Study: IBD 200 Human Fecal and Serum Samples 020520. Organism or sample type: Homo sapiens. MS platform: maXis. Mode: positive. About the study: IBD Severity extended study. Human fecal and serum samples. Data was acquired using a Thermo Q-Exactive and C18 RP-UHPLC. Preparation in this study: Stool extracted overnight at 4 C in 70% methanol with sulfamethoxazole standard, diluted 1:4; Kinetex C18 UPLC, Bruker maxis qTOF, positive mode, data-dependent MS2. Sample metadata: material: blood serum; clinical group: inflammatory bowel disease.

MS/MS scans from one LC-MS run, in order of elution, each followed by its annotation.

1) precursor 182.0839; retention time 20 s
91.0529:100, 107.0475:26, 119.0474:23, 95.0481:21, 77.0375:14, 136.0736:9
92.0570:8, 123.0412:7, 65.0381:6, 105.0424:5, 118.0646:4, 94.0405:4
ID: Composition C9H12NO3+; not identified further. Likely class: Carboxylic acids and derivatives. Estimated probability 1.00.
Fragment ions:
- m/z 65.0381 C5H5+ (C4H7NO3 lost)
- m/z 77.0375 C6H5+ (C3H7NO3 lost)
- m/z 91.0529 C7H7+ (C2H5NO3 lost)
- m/z 95.0481 C6H7O+ (C3H5NO2 lost)
- m/z 107.0475 C7H7O+ (C2H5NO2 lost)
- m/z 118.0646 C8H8N+ (CH2O2 + H2O lost)
- m/z 119.0474 C8H7O+ (CH5NO2 lost)

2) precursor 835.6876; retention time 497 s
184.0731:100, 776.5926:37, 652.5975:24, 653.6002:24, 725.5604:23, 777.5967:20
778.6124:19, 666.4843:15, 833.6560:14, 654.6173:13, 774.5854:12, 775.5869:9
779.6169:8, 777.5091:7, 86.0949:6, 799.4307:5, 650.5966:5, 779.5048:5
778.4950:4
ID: Composition C46H96N2O8P+; not identified further. Likely class: Glycerophospholipids. Estimated probability 0.91.
Fragment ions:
- m/z 86.0949 C5H12N+
- m/z 652.5975 C44H78NO2+ (C2H18NO6P lost)

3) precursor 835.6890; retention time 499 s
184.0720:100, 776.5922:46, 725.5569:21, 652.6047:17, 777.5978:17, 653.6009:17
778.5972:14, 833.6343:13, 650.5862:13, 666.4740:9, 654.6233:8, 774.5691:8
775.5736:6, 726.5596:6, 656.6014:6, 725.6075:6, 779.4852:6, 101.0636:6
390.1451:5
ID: Composition C46H96N2O8P+; not identified further. Likely class: Glycerophospholipids. Estimated probability 0.91.
Fragment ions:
- m/z 650.5862 C37H81NO5P+ (C9H15NO3 lost)
- m/z 652.6047 C44H78NO2+ (C2H18NO6P lost)
